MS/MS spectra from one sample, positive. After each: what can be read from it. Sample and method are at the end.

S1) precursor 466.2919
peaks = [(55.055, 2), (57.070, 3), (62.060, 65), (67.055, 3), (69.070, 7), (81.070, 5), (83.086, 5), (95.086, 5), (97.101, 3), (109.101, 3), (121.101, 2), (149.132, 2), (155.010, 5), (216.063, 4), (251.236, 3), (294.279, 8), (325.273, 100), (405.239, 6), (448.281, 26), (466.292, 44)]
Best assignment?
lysophosphatidylethanolamine; LPE 17:1; C22H44NO7P; [M+H]+. The chain is known only by its carbons and double bonds. RT = 932 s.
Annotated peaks: 466.292 C22H45NO7P+ (precursor); 448.281 C22H43NO6P+ loss of H2O; 405.239 C20H38O6P+ loss of C2H7NO; 325.273 C20H37O3+; 294.279 C19H36NO+; 155.010 C3H8O5P+; 95.086 C7H11+; 83.086 C6H11+; 81.070 C6H9+; 69.070 C5H9+; 62.060 C2H8NO+

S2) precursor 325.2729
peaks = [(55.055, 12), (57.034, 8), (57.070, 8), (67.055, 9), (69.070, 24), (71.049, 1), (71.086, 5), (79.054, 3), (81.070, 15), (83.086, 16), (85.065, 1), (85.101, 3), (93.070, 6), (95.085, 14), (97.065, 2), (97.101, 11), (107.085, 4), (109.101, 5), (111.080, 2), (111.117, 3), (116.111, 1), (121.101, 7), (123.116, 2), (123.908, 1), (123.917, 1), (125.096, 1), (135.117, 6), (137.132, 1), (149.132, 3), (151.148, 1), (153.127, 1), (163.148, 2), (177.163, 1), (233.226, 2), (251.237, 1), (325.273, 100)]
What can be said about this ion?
Composition C20H37O3+; not identified further. Class: Glycerolipids. Possibly formed in the source. RT = 932 s.
Annotated peaks: 325.273 C20H37O3+ (precursor); 233.226 C17H29+ loss of C3H8O3; 163.148 C12H19+; 151.148 C11H19+; 149.132 C11H17+; 137.132 C10H17+; 135.117 C10H15+; 125.096 C8H13O+; 123.116 C9H15+; 121.101 C9H13+; 111.117 C8H15+; 111.080 C7H11O+; 109.101 C8H13+; 107.085 C8H11+; 97.101 C7H13+; 97.065 C6H9O+; 95.085 C7H11+; 93.070 C7H9+; 85.101 C6H13+; 85.065 C5H9O+; 83.086 C6H11+; 81.070 C6H9+; 79.054 C6H7+; 71.086 C5H11+; 71.049 C4H7O+; 69.070 C5H9+; 67.055 C5H7+; 57.070 C4H9+; 57.034 C3H5O+; 55.055 C4H7+

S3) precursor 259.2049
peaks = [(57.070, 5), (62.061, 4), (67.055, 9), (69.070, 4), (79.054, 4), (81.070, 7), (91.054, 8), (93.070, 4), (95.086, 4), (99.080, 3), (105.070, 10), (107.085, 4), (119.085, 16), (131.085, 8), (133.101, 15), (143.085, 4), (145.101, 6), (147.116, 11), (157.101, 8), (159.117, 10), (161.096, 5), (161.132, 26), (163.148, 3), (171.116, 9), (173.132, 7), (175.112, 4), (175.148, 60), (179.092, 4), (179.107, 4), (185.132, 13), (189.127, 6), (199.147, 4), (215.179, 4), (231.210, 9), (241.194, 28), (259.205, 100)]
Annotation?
Composition C18H27O+; not identified further. Class: Fatty Acyls. RT = 914 s.
Annotated peaks: 259.205 C18H27O+ (precursor); 241.194 C18H25+ loss of H2O; 231.210 C17H27+ loss of CO; 215.179 C16H23+ loss of C2H4O; 199.147 C15H19+ loss of C3H8O; 189.127 C13H17O+ loss of C5H10; 185.132 C14H17+ loss of C4H10O; 175.148 C13H19+ loss of C5H8O; 175.112 C12H15O+ loss of C6H12; 173.132 C13H17+ loss of C5H10O; 171.116 C13H15+ loss of C5H12O; 163.148 C12H19+ loss of C6H8O; 161.132 C12H17+ loss of C6H10O; 161.096 C11H13O+ loss of C7H14; 159.117 C12H15+; 157.101 C12H13+; 147.116 C11H15+; 145.101 C11H13+; 143.085 C11H11+; 133.101 C10H13+; 131.085 C10H11+; 119.085 C9H11+; 107.085 C8H11+; 105.070 C8H9+; 99.080 C6H11O+; 95.086 C7H11+; 93.070 C7H9+; 91.054 C7H7+; 81.070 C6H9+; 79.054 C6H7+; 69.070 C5H9+; 67.055 C5H7+; 57.070 C4H9+

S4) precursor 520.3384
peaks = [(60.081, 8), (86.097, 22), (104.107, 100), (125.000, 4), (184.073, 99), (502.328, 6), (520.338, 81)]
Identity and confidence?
Fragments are those of a lysophosphatidylcholine. Mass fits LPC 18:2, C26H50NO7P, as [M+H]+. RT = 927 s.
Annotated peaks: 520.338 C26H51NO7P+ (precursor); 502.328 C26H49NO6P+ loss of H2O; 184.073 C5H15NO4P+; 104.107 C5H14NO+; 86.097 C5H12N+; 60.081 C3H10N+

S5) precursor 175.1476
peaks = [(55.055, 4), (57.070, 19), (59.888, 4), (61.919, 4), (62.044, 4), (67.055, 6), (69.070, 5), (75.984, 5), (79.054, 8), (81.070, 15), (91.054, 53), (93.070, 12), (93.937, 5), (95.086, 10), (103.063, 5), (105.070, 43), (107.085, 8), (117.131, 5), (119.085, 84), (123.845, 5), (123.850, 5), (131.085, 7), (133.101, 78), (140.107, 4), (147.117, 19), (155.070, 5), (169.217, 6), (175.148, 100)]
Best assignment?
Composition C13H19+; not identified further. RT = 915 s.
Annotated peaks: 175.148 C13H19+ (precursor); 147.117 C11H15+ loss of C2H4; 133.101 C10H13+ loss of C3H6; 131.085 C10H11+ loss of C3H8; 119.085 C9H11+ loss of C4H8; 107.085 C8H11+ loss of C5H8; 105.070 C8H9+ loss of C5H10; 95.086 C7H11+ loss of C6H8; 93.070 C7H9+ loss of C6H10; 91.054 C7H7+ loss of C6H12; 81.070 C6H9+ loss of C7H10; 79.054 C6H7+ loss of C7H12; 69.070 C5H9+; 67.055 C5H7+; 57.070 C4H9+; 55.055 C4H7+
Ranked candidates for C13H20O [M+H-H2O]+: 0.12 2,5,5-trimethyl-1,3,6,7-tetrahydronaphthalen-2-ol, CC1(O)CC=C2C(=CCCC2(C)C)C1; 0.03 CC1=CC2=CC(O)CC(C)(C)C2CC1 (in silico); 0.85 none of these

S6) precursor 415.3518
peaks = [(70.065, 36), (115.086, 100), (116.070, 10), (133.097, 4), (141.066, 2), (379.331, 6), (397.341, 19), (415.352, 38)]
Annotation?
C23H47N2O4+; most likely C23H46N2O4 as [M+H]+. No structure assigned. Class: Carboxylic acids and derivatives. RT = 920 s.
Annotated peaks: 415.352 C23H47N2O4+ (precursor); 397.341 C23H45N2O3+ loss of H2O; 379.331 C23H43N2O2+ loss of 2 H2O; 116.070 C5H10NO2+; 115.086 C5H11N2O+; 70.065 C4H8N+
Ranked candidates for C23H46N2O4 [M+H]+: 0.20 3-hydroxyoctadecanoyl ornithine, CCCCCCCCCCCCCCCC(O)CC(=O)NC(CCCN)C(=O)O; 0.80 none of these

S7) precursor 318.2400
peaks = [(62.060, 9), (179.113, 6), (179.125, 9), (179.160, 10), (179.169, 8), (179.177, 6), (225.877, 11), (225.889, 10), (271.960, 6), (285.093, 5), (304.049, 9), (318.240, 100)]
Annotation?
Unassigned. RT = 924 s

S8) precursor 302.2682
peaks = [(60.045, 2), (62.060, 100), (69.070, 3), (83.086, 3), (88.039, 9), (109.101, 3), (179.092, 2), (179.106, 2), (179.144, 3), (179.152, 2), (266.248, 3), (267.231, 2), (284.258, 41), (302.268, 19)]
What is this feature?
C17H36NO3+; most likely C17H35NO3 as [M+H]+. No structure assigned. Class: Organonitrogen compounds. RT = 893 s.
Annotated peaks: 302.268 C17H36NO3+ (precursor); 284.258 C17H34NO2+ loss of H2O; 88.039 C3H6NO2+; 62.060 C2H8NO+
Ranked candidates for C17H35NO3 [M+H]+: 0.17 CCCCCCCCCCCCC(O)CC(=O)NCCO (in silico); 0.04 O=C(CCCCCCCCCCCCCCO)NCCO (in silico); 0.79 none of these

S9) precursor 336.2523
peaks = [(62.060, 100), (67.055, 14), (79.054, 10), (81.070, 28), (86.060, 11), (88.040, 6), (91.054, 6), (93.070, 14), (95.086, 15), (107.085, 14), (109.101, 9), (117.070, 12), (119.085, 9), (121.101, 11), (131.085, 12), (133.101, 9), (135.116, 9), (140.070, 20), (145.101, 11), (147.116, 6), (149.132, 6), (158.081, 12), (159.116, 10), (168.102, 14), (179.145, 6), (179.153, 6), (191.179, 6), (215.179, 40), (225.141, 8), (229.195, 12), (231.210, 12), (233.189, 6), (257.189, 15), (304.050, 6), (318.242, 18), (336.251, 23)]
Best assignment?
Composition C20H34NO3+; not identified further. RT = 917 s.
Annotated peaks: 336.251 C20H34NO3+ (precursor); 318.242 C20H32NO2+ loss of H2O; 257.189 C18H25O+ loss of C2H9NO2; 233.189 C16H25O+; 231.210 C17H27+; 229.195 C17H25+; 215.179 C16H23+; 191.179 C14H23+; 168.102 C9H14NO2+; 159.116 C12H15+; 158.081 C7H12NO3+; 149.132 C11H17+; 147.116 C11H15+; 145.101 C11H13+; 140.070 C7H10NO2+; 135.116 C10H15+; 133.101 C10H13+; 131.085 C10H11+; 121.101 C9H13+; 119.085 C9H11+; 117.070 C9H9+; 109.101 C8H13+; 107.085 C8H11+; 95.086 C7H11+; 93.070 C7H9+; 91.054 C7H7+; 88.040 C3H6NO2+; 86.060 C4H8NO+; 81.070 C6H9+; 79.054 C6H7+; 67.055 C5H7+; 62.060 C2H8NO+

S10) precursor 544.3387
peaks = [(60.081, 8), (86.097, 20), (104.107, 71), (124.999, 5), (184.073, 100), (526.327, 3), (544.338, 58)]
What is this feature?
LPC 20:4, C28H50NO7P, [M+H]+; lysophosphatidylcholine by its class-specific fragments. RT = 910 s.
Annotated peaks: 544.338 C28H51NO7P+ (precursor); 184.073 C5H15NO4P+; 124.999 C2H6O4P+; 104.107 C5H14NO+; 86.097 C5H12N+; 60.081 C3H10N+

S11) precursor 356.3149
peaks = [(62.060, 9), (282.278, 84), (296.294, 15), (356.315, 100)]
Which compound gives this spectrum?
Composition C21H42NO3+; not identified further. RT = 918 s.
Annotated peaks: 356.315 C21H42NO3+ (precursor); 296.294 C19H38NO+ loss of C2H4O2; 282.278 C18H36NO+ loss of C3H6O2; 62.060 C2H8NO+

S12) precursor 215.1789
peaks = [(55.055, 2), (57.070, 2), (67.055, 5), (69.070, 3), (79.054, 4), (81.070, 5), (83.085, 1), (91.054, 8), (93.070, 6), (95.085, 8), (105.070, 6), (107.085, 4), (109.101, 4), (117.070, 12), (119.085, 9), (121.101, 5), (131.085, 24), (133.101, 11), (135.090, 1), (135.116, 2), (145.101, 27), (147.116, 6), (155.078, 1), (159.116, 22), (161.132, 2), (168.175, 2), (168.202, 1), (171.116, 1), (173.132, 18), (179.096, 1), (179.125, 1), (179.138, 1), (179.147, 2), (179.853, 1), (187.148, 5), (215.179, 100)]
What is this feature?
Composition C16H23+; not identified further. Possibly formed in the source. RT = 901 s.
Annotated peaks: 215.179 C16H23+ (precursor); 187.148 C14H19+ loss of C2H4; 173.132 C13H17+ loss of C3H6; 171.116 C13H15+ loss of C3H8; 161.132 C12H17+ loss of C4H6; 159.116 C12H15+ loss of C4H8; 147.116 C11H15+ loss of C5H8; 145.101 C11H13+ loss of C5H10; 135.116 C10H15+ loss of C6H8; 133.101 C10H13+ loss of C6H10; 131.085 C10H11+ loss of C6H12; 121.101 C9H13+ loss of C7H10; 119.085 C9H11+ loss of C7H12; 117.070 C9H9+ loss of C7H14; 109.101 C8H13+; 107.085 C8H11+; 105.070 C8H9+; 95.085 C7H11+; 93.070 C7H9+; 91.054 C7H7+; 83.085 C6H11+; 81.070 C6H9+; 79.054 C6H7+; 69.070 C5H9+; 67.055 C5H7+; 57.070 C4H9+; 55.055 C4H7+

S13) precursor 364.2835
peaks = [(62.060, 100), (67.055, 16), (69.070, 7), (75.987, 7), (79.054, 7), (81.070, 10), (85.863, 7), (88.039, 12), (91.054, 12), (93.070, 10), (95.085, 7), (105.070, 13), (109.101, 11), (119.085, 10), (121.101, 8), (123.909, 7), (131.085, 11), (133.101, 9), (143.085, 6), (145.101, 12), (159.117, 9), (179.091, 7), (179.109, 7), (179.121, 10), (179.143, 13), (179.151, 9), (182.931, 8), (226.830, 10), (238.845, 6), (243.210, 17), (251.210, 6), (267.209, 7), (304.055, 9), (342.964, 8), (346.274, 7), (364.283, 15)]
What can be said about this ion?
Composition C22H38NO3+; not identified further. RT = 936 s.
Annotated peaks: 364.283 C22H38NO3+ (precursor); 346.274 C22H36NO2+ loss of H2O; 267.209 C20H27+ loss of C2H11NO3; 243.210 C18H27+; 179.143 C12H19O+; 159.117 C12H15+; 145.101 C11H13+; 143.085 C11H11+; 133.101 C10H13+; 131.085 C10H11+; 121.101 C9H13+; 119.085 C9H11+; 109.101 C8H13+; 105.070 C8H9+; 95.085 C7H11+; 93.070 C7H9+; 91.054 C7H7+; 88.039 C3H6NO2+; 81.070 C6H9+; 79.054 C6H7+; 69.070 C5H9+; 67.055 C5H7+; 62.060 C2H8NO+

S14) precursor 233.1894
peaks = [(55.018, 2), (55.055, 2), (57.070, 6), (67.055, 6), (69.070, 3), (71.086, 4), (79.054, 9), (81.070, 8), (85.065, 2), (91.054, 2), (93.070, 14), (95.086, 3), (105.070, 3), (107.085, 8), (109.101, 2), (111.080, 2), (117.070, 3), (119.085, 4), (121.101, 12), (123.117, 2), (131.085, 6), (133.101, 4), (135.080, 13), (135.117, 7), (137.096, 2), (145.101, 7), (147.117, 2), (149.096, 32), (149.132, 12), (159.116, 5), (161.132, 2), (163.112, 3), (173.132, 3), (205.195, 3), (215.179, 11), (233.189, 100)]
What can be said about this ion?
Composition C16H25O+; not identified further. Class: Fatty Acyls. RT = 898 s.
Annotated peaks: 233.189 C16H25O+ (precursor); 215.179 C16H23+ loss of H2O; 205.195 C15H25+ loss of CO; 173.132 C13H17+ loss of C3H8O; 163.112 C11H15O+ loss of C5H10; 161.132 C12H17+ loss of C4H8O; 159.116 C12H15+ loss of C4H10O; 149.132 C11H17+ loss of C5H8O; 149.096 C10H13O+ loss of C6H12; 147.117 C11H15+ loss of C5H10O; 145.101 C11H13+ loss of C5H12O; 137.096 C9H13O+ loss of C7H12; 135.117 C10H15+ loss of C6H10O; 135.080 C9H11O+ loss of C7H14; 133.101 C10H13+; 131.085 C10H11+; 123.117 C9H15+; 121.101 C9H13+; 119.085 C9H11+; 117.070 C9H9+; 111.080 C7H11O+; 109.101 C8H13+; 107.085 C8H11+; 105.070 C8H9+; 95.086 C7H11+; 93.070 C7H9+; 91.054 C7H7+; 85.065 C5H9O+; 81.070 C6H9+; 79.054 C6H7+; 71.086 C5H11+; 69.070 C5H9+; 67.055 C5H7+; 57.070 C4H9+; 55.055 C4H7+; 55.018 C3H3O+

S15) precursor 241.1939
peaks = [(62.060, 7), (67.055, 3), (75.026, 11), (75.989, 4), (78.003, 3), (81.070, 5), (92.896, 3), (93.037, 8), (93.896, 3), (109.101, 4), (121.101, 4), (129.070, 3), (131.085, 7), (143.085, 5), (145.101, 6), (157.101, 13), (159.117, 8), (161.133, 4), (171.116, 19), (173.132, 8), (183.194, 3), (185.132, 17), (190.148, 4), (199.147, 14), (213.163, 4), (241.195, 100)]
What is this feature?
Composition C18H25+; not identified further. RT = 914 s.
Annotated peaks: 241.195 C18H25+ (precursor); 213.163 C16H21+ loss of C2H4; 199.147 C15H19+ loss of C3H6; 185.132 C14H17+ loss of C4H8; 173.132 C13H17+ loss of C5H8; 171.116 C13H15+ loss of C5H10; 161.133 C12H17+ loss of C6H8; 159.117 C12H15+ loss of C6H10; 157.101 C12H13+ loss of C6H12; 145.101 C11H13+ loss of C7H12; 143.085 C11H11+ loss of C7H14; 131.085 C10H11+; 129.070 C10H9+; 121.101 C9H13+; 109.101 C8H13+; 81.070 C6H9+; 67.055 C5H7+

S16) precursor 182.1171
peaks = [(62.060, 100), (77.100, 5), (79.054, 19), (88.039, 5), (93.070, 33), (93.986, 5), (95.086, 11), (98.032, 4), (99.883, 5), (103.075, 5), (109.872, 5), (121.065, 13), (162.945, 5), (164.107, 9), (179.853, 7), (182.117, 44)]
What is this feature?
Composition C10H16NO2+; not identified further. RT = 901 s.
Annotated peaks: 182.117 C10H16NO2+ (precursor); 164.107 C10H14NO+ loss of H2O; 121.065 C8H9O+ loss of C2H7NO; 103.075 C5H11O2+ loss of C5H5N; 95.086 C7H11+ loss of C3H5NO2; 93.070 C7H9+ loss of C3H7NO2; 88.039 C3H6NO2+ loss of C7H10; 79.054 C6H7+; 62.060 C2H8NO+

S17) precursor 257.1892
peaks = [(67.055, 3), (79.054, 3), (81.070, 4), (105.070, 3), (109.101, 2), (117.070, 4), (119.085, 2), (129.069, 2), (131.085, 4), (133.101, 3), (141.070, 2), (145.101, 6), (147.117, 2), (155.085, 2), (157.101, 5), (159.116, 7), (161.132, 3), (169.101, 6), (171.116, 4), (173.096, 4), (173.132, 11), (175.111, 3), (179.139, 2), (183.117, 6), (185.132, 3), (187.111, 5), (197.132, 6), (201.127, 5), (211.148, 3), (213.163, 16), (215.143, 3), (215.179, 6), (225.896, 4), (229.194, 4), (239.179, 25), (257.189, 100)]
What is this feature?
Composition C18H25O+; not identified further. Possibly formed in the source. RT = 900 s.
Annotated peaks: 257.189 C18H25O+ (precursor); 239.179 C18H23+ loss of H2O; 229.194 C17H25+ loss of CO; 215.179 C16H23+ loss of C2H2O; 215.143 C15H19O+ loss of C3H6; 213.163 C16H21+ loss of C2H4O; 211.148 C16H19+ loss of C2H6O; 201.127 C14H17O+ loss of C4H8; 197.132 C15H17+ loss of C3H8O; 187.111 C13H15O+ loss of C5H10; 185.132 C14H17+ loss of C4H8O; 183.117 C14H15+ loss of C4H10O; 175.111 C12H15O+ loss of C6H10; 173.132 C13H17+ loss of C5H8O; 173.096 C12H13O+ loss of C6H12; 171.116 C13H15+ loss of C5H10O; 169.101 C13H13+ loss of C5H12O; 161.132 C12H17+ loss of C6H8O; 159.116 C12H15+ loss of C6H10O; 157.101 C12H13+; 155.085 C12H11+; 147.117 C11H15+; 145.101 C11H13+; 141.070 C11H9+; 133.101 C10H13+; 131.085 C10H11+; 129.069 C10H9+; 119.085 C9H11+; 117.070 C9H9+; 109.101 C8H13+; 105.070 C8H9+; 81.070 C6H9+; 79.054 C6H7+; 67.055 C5H7+

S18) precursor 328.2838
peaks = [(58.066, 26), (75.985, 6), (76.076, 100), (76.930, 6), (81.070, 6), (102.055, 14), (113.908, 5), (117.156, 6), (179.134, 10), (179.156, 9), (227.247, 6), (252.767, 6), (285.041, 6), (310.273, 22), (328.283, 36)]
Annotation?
Composition C19H38NO3+; not identified further. RT = 894 s.
Annotated peaks: 328.283 C19H38NO3+ (precursor); 310.273 C19H36NO2+ loss of H2O; 102.055 C4H8NO2+; 81.070 C6H9+; 76.076 C3H10NO+; 58.066 C3H8N+

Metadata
Study design: Untargeted comparative metabolomics of C. elegans wild type and hacl-1 alpha-oxidation mutants, including citronellic acid supplementation and cyclopropane-lipid-deficient bacterial diet. These runs are pooled samples used for MS/MS acquisition.
Sample: run type: pooled QC; method: positive ionization, MS/MS, C18 HPLC-HRMS
Study: Comparative metabolomics with Metaboseek reveals functions of peroxisomal alpha-oxidation in C. elegans
Repository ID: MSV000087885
